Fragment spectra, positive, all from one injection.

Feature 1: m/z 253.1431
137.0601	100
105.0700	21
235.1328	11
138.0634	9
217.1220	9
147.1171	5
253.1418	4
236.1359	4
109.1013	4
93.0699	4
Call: C14H21O4+; most likely C14H20O4 as [M+H]+. No structure assigned. It comes off at 3.6 min.
Chance of each structure for C14H20O4 [M+H]+: 5-hydroxy-1-(4-hydroxy-3-methoxyphenyl)heptan-3-one, CCC(O)CC(=O)CCc1ccc(O)c(OC)c1 18%; other 82%
Peak formulas, by exact mass: 93.0699 C7H9+; 105.0700 C8H9+; 109.1013 C8H13+; 137.0601 C8H9O2+; 147.1171 C11H15+; 217.1220 C14H17O2+ (loss of 2 H2O); 235.1328 C14H19O3+ (loss of H2O); 253.1418 C14H21O4+ (precursor)

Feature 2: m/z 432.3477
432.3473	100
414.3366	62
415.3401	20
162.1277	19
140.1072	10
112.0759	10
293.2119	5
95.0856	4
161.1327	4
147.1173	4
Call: C27H46NO3+; most likely C27H45NO3 as [M+H]+. No structure assigned. Class: Steroids and steroid derivatives. It comes off at 3.7 min.
Peak formulas, by exact mass: 95.0856 C7H11+; 112.0759 C6H10NO+; 140.1072 C8H14NO+; 147.1173 C11H15+; 161.1327 C12H17+; 162.1277 C11H16N+; 293.2119 C18H29O3+; 414.3366 C27H44NO2+ (loss of H2O); 432.3473 C27H46NO3+ (precursor)

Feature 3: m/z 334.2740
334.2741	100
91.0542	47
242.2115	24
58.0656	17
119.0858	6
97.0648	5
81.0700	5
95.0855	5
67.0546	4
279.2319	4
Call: C21H36NO2+; most likely C21H36NO2 as [M]+. No structure assigned. It comes off at 3.8 min.
Chance of each structure for C21H36NO2 [M]+: C[N+](C)(CCCCCCCCCCCC(=O)O)Cc1ccccc1 (in silico) 22%; other 78%
Peak formulas, by exact mass: 58.0656 C3H8N+; 67.0546 C5H7+; 81.0700 C6H9+; 91.0542 C7H7+; 95.0855 C7H11+; 97.0648 C6H9O+; 119.0858 C9H11+; 242.2115 C14H28NO2+ (loss of C7H8); 279.2319 C18H31O2+ (loss of C3H5N); 334.2741 C21H36NO2+ (precursor)

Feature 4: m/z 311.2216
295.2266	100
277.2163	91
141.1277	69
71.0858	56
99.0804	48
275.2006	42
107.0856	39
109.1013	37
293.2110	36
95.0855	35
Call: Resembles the [M+H-H2O]+ spectrum of FA 18:2;O (m/z 279.2319); the precursor differs by +O2. Ion formula C18H31O4+. The link is tentative. It comes off at 4.2 min.
Peak formulas, by exact mass: 71.0858 C5H11+; 95.0855 C7H11+; 99.0804 C6H11O+; 107.0856 C8H11+; 109.1013 C8H13+; 275.2006 C18H27O2+ (loss of 2 H2O); 293.2110 C18H29O3+ (loss of H2O)

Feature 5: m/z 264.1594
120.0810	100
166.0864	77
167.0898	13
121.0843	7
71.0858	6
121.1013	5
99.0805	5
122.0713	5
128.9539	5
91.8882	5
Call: Level 3: C15H21NO3 | [M+H]+ | Phe-C6:0 or isomer | CCCCCC(=O)NC(Cc1ccccc1)C(=O)O. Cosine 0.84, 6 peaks. It comes off at 4.1 min.
Peak formulas, by exact mass: 71.0858 C5H11+; 99.0805 C6H11O+; 120.0810 C8H10N+; 166.0864 C9H12NO2+ (loss of C6H10O)

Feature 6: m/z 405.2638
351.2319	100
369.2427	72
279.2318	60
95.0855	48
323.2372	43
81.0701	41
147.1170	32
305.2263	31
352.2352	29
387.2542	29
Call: Composition C24H37O5+; not identified further. It comes off at 3.9 min.
Peak formulas, by exact mass: 81.0701 C6H9+; 95.0855 C7H11+; 147.1170 C11H15+; 279.2318 C18H31O2+; 305.2263 C23H29+; 323.2372 C23H31O+ (loss of CH6O4); 351.2319 C24H31O2+ (loss of 3 H2O); 369.2427 C24H33O3+ (loss of 2 H2O); 387.2542 C24H35O4+ (loss of H2O)

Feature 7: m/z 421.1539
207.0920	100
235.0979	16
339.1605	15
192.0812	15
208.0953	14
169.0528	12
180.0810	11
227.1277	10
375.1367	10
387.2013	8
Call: Tentative: Losartan Carboxaldehyde (C22H21ClN6O, [M+H]+), CCCCc1nc(Cl)c(C=O)n1Cc1ccc(-c2ccccc2-c2nn[nH]n2)cc1, or a close isomer. Class: Organoheterocyclic compounds > Azoles. It comes off at 3.7 min.
Peak formulas, by exact mass: 169.0528 C8H10ClN2+; 180.0810 C13H10N+; 192.0812 C14H10N+; 207.0920 C14H11N2+; 235.0979 C14H11N4+; 339.1605 C22H19N4+ (loss of H3ClN2O)

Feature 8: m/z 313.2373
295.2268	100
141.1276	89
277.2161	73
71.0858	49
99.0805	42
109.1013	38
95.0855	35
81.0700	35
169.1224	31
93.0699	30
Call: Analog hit: FA 18:2;O | [M+H]+ | delta +15.9949 | +O. Ion C18H33O4+, neutral C18H32O4. The link is tentative. It comes off at 4.2 min.
Peak formulas, by exact mass: 71.0858 C5H11+; 81.0700 C6H9+; 93.0699 C7H9+; 95.0855 C7H11+; 99.0805 C6H11O+; 109.1013 C8H13+; 169.1224 C10H17O2+; 277.2161 C18H29O2+ (loss of 2 H2O); 295.2268 C18H31O3+ (loss of H2O)
